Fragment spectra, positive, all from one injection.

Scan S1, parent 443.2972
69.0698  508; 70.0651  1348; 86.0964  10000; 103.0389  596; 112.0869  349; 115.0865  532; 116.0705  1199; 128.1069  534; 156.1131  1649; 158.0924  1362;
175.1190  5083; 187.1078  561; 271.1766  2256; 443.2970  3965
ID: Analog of leucylleucylarginine (CC(C)CC(N)C(=O)NC(CC(C)C)C(=O)NC(CCCN=C(N)N)C(=O)O); mass difference +42.0106, +C2H2O. (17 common, 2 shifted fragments) Ion C20H39N6O5+, neutral C20H38N6O5. The link is tentative. RT 4.0 min.
Peak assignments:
69.0698 C5H9+
70.0651 C4H8N+
86.0964 C5H12N+
112.0869 C5H10N3+
115.0865 C5H11N2O+
116.0705 C5H10NO2+
128.1069 C7H14NO+
156.1131 C7H14N3O+
158.0924 C6H12N3O2+
175.1190 C6H15N4O2+
187.1078 C8H15N2O3+
271.1766 C12H23N4O3+
443.2970 C20H39N6O5+ (precursor)

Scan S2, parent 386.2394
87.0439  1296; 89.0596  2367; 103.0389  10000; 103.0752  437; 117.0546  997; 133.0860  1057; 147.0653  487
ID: Ion C16H36NO9+, likely [M+NH4]+ of C16H32O9; structure open. Likely class: Carboxylic acids and derivatives. RT 4.1 min.
Peak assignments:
87.0439 C4H7O2+
89.0596 C4H9O2+
103.0389 C4H7O3+
103.0752 C5H11O2+
117.0546 C5H9O3+
147.0653 C6H11O4+
Candidates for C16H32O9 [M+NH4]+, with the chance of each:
COCCOCCOCCOCCOCCOCCOCC(=O)OC, p=0.50
COCCOCCOCCOCCOCCOCCOCCC(=O)O, p=0.08
not listed, p=0.42

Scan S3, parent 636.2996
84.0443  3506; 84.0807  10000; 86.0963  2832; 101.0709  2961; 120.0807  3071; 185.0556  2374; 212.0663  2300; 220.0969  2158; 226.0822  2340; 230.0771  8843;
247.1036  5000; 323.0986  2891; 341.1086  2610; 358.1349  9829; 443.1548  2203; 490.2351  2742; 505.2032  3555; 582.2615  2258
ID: Ion C28H42N7O10+, likely [M+H]+ of C28H41N7O10; structure open. Likely class: Polypeptides. RT 4.2 min.
Peak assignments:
84.0443 C4H6NO+
84.0807 C5H10N+
86.0963 C5H12N+
101.0709 C4H9N2O+
120.0807 C8H10N+
185.0556 C7H9N2O4+
212.0663 C8H10N3O4+
220.0969 C12H14NO3+
226.0822 C9H12N3O4+
230.0771 C8H12N3O5+
247.1036 C8H15N4O5+
323.0986 C13H15N4O6+
341.1086 C13H17N4O7+
358.1349 C13H20N5O7+
443.1548 C21H23N4O7+
505.2032 C22H29N6O8+

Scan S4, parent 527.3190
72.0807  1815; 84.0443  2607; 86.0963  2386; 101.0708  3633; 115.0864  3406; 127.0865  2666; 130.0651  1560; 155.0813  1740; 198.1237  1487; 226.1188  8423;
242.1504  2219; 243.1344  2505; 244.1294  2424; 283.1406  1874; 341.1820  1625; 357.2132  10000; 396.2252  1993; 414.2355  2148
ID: Ion C24H43N6O7+, likely [M+H]+ of C24H42N6O7; structure open. Likely class: Polypeptides. RT 3.9 min.
Peak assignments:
72.0807 C4H10N+
84.0443 C4H6NO+
86.0963 C5H12N+
101.0708 C4H9N2O+
115.0864 C5H11N2O+
127.0865 C6H11N2O+
130.0651 C9H8N+
155.0813 C7H11N2O2+
198.1237 C9H16N3O2+
226.1188 C10H16N3O3+
242.1504 C11H20N3O3+
244.1294 C10H18N3O4+
283.1406 C12H19N4O4+
341.1820 C15H25N4O5+
357.2132 C16H29N4O5+
396.2252 C20H32N2O6+•

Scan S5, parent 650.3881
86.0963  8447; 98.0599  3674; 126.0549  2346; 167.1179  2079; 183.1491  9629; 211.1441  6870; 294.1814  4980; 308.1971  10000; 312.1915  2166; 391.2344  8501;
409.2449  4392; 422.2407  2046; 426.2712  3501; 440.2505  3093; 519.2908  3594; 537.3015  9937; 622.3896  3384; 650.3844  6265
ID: Ion C31H52N7O8+, likely [M+H]+ of C31H51N7O8; structure open. Likely class: Carboxylic acids and derivatives. RT 4.0 min.
Peak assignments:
86.0963 C5H12N+
98.0599 C5H8NO+
126.0549 C6H8NO2+
167.1179 C9H15N2O+
183.1491 C10H19N2O+
211.1441 C11H19N2O2+
294.1814 C15H24N3O3+
308.1971 C16H26N3O3+
312.1915 C15H26N3O4+
391.2344 C20H31N4O4+
409.2449 C20H33N4O5+
426.2712 C20H36N5O5+
440.2505 C20H34N5O6+
519.2908 C25H39N6O6+
537.3015 C25H41N6O7+
650.3844 C31H52N7O8+ (precursor)

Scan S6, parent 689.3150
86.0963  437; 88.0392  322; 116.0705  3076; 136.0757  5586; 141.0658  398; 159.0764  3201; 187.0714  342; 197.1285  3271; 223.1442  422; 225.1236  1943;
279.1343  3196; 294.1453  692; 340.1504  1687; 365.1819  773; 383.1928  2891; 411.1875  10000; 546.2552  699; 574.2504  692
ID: Ion C32H45N6O11+, likely [M+H]+ of C32H44N6O11; structure open. Likely class: Polypeptides. RT 4.2 min.
Peak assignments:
86.0963 C5H12N+
116.0705 C5H10NO2+
136.0757 C8H10NO+
159.0764 C6H11N2O3+
197.1285 C10H17N2O2+
223.1442 C12H19N2O2+
225.1236 C11H17N2O3+
294.1453 C14H20N3O4+
340.1504 C15H22N3O6+
365.1819 C17H25N4O5+
383.1928 C17H27N4O6+
411.1875 C18H27N4O7+
546.2552 C26H36N5O8+
574.2504 C27H36N5O9+

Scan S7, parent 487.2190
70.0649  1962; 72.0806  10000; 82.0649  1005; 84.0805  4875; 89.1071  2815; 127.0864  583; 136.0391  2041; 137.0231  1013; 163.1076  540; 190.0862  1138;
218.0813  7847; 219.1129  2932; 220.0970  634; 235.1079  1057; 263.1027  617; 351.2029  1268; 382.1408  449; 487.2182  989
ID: Ion C24H31N4O7+, likely [M+H]+ of C24H30N4O7; structure open. Likely class: Benzene and substituted derivatives. RT 4.1 min.
Peak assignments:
70.0649 C4H8N+
72.0806 C4H10N+
82.0649 C5H8N+
84.0805 C5H10N+
89.1071 C4H13N2+
127.0864 C6H11N2O+
136.0391 C7H6NO2+
137.0231 C7H5O3+
163.1076 C6H15N2O3+
190.0862 C11H12NO2+
218.0813 C12H12NO3+
219.1129 C12H15N2O2+
220.0970 C12H14NO3+
235.1079 C12H15N2O3+
263.1027 C13H15N2O4+
351.2029 C17H27N4O4+
487.2182 C24H31N4O7+ (precursor)

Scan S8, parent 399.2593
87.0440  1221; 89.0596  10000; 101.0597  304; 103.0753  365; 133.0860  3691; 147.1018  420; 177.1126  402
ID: Ion C18H39O9+, likely [M+H]+ of C18H38O9; structure open. Likely class: Organooxygen compounds. RT 4.2 min.
Peak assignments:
87.0440 C4H7O2+
89.0596 C4H9O2+
147.1018 C7H15O3+
177.1126 C8H17O4+

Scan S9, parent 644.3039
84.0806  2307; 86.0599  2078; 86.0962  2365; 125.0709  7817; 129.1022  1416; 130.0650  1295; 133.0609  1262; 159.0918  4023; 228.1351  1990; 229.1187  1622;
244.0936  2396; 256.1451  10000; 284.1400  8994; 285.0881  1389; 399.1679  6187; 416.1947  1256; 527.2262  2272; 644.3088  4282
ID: Ion C30H42N7O9+, likely [M+H]+ of C30H41N7O9; structure open. Likely class: Polypeptides. RT 3.8 min.
Peak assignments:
84.0806 C5H10N+
86.0599 C4H8NO+
86.0962 C5H12N+
125.0709 C6H9N2O+
129.1022 C6H13N2O+
130.0650 C9H8N+
133.0609 C4H9N2O3+
159.0918 C10H11N2+
244.0936 C10H10N7O+
256.1451 C15H18N3O+
284.1400 C16H18N3O2+
285.0881 C16H9N6+
399.1679 C22H25NO6+•
644.3088 C30H42N7O9+ (precursor)
Candidates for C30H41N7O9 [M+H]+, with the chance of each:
CC(C)C(NC(=O)C(CCC(N)=O)NC(=O)C(CC(=O)O)NC(=O)C(Cc1c[nH]c2ccccc12)NC(=O)C1CCCN1)C(=O)O (in silico), p=0.20
not listed, p=0.80

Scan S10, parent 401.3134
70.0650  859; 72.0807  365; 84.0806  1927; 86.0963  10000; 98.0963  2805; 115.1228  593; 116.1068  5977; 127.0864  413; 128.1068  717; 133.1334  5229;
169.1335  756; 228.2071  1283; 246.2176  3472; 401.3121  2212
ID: Ion C20H41N4O4+, likely [M+H]+ of C20H40N4O4; structure open. Likely class: Carboxylic acids and derivatives. RT 4.1 min.
Peak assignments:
70.0650 C4H8N+
84.0806 C5H10N+
86.0963 C5H12N+
98.0963 C6H12N+
115.1228 C6H15N2+
116.1068 C6H14NO+
127.0864 C6H11N2O+
128.1068 C7H14NO+
133.1334 C6H17N2O+
169.1335 C9H17N2O+
228.2071 C12H26N3O+
246.2176 C12H28N3O2+
401.3121 C20H41N4O4+ (precursor)

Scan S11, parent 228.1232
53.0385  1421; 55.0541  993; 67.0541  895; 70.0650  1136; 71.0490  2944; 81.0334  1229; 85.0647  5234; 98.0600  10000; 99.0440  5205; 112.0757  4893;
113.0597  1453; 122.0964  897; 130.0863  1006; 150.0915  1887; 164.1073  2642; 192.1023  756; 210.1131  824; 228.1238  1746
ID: The ion is C11H18NO4+. RT 3.8 min.
Peak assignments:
53.0385 C4H5+
55.0541 C4H7+
67.0541 C5H7+
70.0650 C4H8N+
71.0490 C4H7O+
81.0334 C5H5O+
85.0647 C5H9O+
98.0600 C5H8NO+
99.0440 C5H7O2+
112.0757 C6H10NO+
113.0597 C6H9O2+
122.0964 C8H12N+
130.0863 C6H12NO2+
150.0915 C9H12NO+
164.1073 C10H14NO+
192.1023 C11H14NO2+
210.1131 C11H16NO3+
228.1238 C11H18NO4+ (precursor)

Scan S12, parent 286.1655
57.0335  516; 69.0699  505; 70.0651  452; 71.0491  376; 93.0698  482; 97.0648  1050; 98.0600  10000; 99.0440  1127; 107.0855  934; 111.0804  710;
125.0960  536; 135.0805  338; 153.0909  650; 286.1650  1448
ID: The ion is C14H24NO5+. RT 4.2 min.
Peak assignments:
57.0335 C3H5O+
69.0699 C5H9+
70.0651 C4H8N+
93.0698 C7H9+
97.0648 C6H9O+
98.0600 C5H8NO+
99.0440 C5H7O2+
107.0855 C8H11+
111.0804 C7H11O+
125.0960 C8H13O+
153.0909 C9H13O2+
286.1650 C14H24NO5+ (precursor)

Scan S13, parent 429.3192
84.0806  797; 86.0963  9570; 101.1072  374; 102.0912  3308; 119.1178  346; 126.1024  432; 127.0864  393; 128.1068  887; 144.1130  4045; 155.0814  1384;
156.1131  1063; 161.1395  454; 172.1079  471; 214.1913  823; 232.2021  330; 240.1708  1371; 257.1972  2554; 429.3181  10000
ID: Ion C20H41N6O4+, likely [M+H]+ of C20H40N6O4; structure open. Likely class: Carboxylic acids and derivatives. RT 4.2 min.
Peak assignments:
84.0806 C5H10N+
86.0963 C5H12N+
102.0912 C5H12NO+
126.1024 C6H12N3+
127.0864 C6H11N2O+
128.1068 C7H14NO+
144.1130 C6H14N3O+
155.0814 C7H11N2O2+
156.1131 C7H14N3O+
161.1395 C6H17N4O+
172.1079 C7H14N3O2+
214.1913 C11H24N3O+
240.1708 C12H22N3O2+
257.1972 C12H25N4O2+
429.3181 C20H41N6O4+ (precursor)
Candidates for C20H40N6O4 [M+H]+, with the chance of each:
Acetyl-leucyl-leucyl-argininol, CC(=O)NC(CC(C)C)C(=O)NC(CC(C)C)C(=O)NC(CO)CCCNC(=N)N, p=0.19
Acetyl-leucyl-isoleucyl-argininol, CCC(C)C(NC(=O)C(CC(C)C)NC(C)=O)C(=O)NC(CO)CCCNC(=N)N, p=0.10
not listed, p=0.71

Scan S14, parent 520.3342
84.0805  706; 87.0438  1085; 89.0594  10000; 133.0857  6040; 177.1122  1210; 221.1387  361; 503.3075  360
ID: The ion is C22H50NO12+. Likely class: Organooxygen compounds. RT 4.0 min.
Peak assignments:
87.0438 C4H7O2+
89.0594 C4H9O2+
177.1122 C8H17O4+

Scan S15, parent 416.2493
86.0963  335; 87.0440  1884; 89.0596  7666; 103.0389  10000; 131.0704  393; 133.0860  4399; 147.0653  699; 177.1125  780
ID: Ion C17H38NO10+, likely [M+NH4]+ of C17H34O10; structure open. RT 3.9 min.
Peak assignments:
87.0440 C4H7O2+
89.0596 C4H9O2+
103.0389 C4H7O3+
147.0653 C6H11O4+
177.1125 C8H17O4+
Candidates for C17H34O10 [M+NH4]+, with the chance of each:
COC(=O)COCCOCCOCCOCCOCCOCCOCCO, p=0.37
O=C(O)CCOCCOCCOCCOCCOCCOCCOCCO, p=0.07
not listed, p=0.56

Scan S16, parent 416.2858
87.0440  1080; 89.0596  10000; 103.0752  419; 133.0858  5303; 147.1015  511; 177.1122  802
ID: Ion C18H42NO9+, likely [M+NH4]+ of C18H38O9; structure open. Likely class: Organooxygen compounds. RT 4.2 min.
Peak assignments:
87.0440 C4H7O2+
89.0596 C4H9O2+
103.0752 C5H11O2+
147.1015 C7H15O3+
177.1122 C8H17O4+
Candidates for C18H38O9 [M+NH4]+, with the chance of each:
CC(O)COC(C)COCCOCCOCCOCCOCCOCCO (in silico), p=0.13
COCCOCCOCCOCCOCCOCCOCCOCCCO, p=0.05
COCCOCCOCCOCCOCCOCCOCCOCCOC, p=0.05
CC(CO)OCC(C)OCCOCCOCCOCCOCCOCCO (in silico), p=0.03
not listed, p=0.74

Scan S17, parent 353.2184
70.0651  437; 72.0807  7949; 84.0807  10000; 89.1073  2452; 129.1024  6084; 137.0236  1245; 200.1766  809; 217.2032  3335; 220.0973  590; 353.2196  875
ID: Ion C17H29N4O4+, likely [M+H]+ of C17H28N4O4; structure open. Likely class: Carboxylic acids and derivatives. RT 4.1 min.
Peak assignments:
70.0651 C4H8N+
72.0807 C4H10N+
84.0807 C5H10N+
89.1073 C4H13N2+
129.1024 C6H13N2O+
137.0236 C7H5O3+
220.0973 C12H14NO3+
353.2196 C17H29N4O4+ (precursor)
Candidates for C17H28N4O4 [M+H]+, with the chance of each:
NCCCCNC(=O)C(N)CCCCNC(=O)c1cccc(O)c1O (in silico), p=0.13
not listed, p=0.87

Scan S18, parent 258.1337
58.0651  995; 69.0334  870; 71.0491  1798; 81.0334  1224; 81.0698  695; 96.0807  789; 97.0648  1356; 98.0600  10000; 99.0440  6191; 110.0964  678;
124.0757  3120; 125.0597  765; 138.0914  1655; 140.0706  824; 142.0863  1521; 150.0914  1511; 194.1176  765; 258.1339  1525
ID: The ion is C12H20NO5+. RT 3.9 min.
Peak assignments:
58.0651 C3H8N+
69.0334 C4H5O+
71.0491 C4H7O+
81.0334 C5H5O+
81.0698 C6H9+
96.0807 C6H10N+
97.0648 C6H9O+
98.0600 C5H8NO+
99.0440 C5H7O2+
110.0964 C7H12N+
124.0757 C7H10NO+
125.0597 C7H9O2+
138.0914 C8H12NO+
140.0706 C7H10NO2+
142.0863 C7H12NO2+
150.0914 C9H12NO+
194.1176 C11H16NO2+
258.1339 C12H20NO5+ (precursor)

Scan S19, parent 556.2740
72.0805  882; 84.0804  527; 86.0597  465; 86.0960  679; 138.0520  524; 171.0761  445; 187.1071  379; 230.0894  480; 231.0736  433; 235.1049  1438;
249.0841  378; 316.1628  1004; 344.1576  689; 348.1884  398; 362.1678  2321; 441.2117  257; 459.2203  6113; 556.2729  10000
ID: Ion C26H39N5NaO7+, likely [M+Na]+ of C26H39N5O7; structure open. Likely class: Polypeptides. RT 3.9 min.
Peak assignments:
72.0805 C4H10N+
84.0804 C5H10N+
86.0597 C4H8NO+
86.0960 C5H12N+
138.0520 C5H9NNaO2+
171.0761 C7H11N2O3+
187.1071 C8H15N2O3+
230.0894 C10H13N3NaO2+
231.0736 C10H12N2NaO3+
235.1049 C10H16N2NaO3+
249.0841 C10H14N2NaO4+
316.1628 C15H23N3NaO3+
344.1576 C16H23N3NaO4+
459.2203 C21H32N4NaO6+
556.2729 C26H39N5NaO7+ (precursor)
Candidates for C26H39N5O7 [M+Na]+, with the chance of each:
CCC(C)C(NC(=O)C1CCCN1C(=O)C1CCC(=O)N1)C(=O)N1CCCC1C(=O)N1CCCC1C(=O)O (in silico), p=0.09
CC(C)CC(NC(=O)C1CCCN1C(=O)C1CCC(=O)N1)C(=O)N1CCCC1C(=O)N1CCCC1C(=O)O (in silico), p=0.04
not listed, p=0.87

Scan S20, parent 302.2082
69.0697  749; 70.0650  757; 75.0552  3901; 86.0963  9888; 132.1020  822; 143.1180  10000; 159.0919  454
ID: Ion C14H28N3O4+, likely [M+H]+ of C14H27N3O4; structure open. RT 3.9 min.
Peak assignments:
69.0697 C5H9+
70.0650 C4H8N+
75.0552 C2H7N2O+
86.0963 C5H12N+
132.1020 C6H14NO2+
143.1180 C7H15N2O+
159.0919 C10H11N2+
Candidates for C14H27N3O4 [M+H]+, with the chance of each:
Gly-Ile-Ile, CCC(C)C(NC(=O)C(NC(=O)CN)C(C)CC)C(=O)O, p=0.17
Gly-Leu-Ile, CCC(C)C(NC(=O)C(CC(C)C)NC(=O)CN)C(=O)O, p=0.05
Gly-Ile-Leu, CCC(C)C(NC(=O)CN)C(=O)NC(CC(C)C)C(=O)O, p=0.04
not listed, p=0.74

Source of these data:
Species: Burkholderia
Acquired on: Orbitrap ID-X
Sample: extract: XAD resin; method: Orbitrap ID-X LC-MS/MS; medium: M9
Data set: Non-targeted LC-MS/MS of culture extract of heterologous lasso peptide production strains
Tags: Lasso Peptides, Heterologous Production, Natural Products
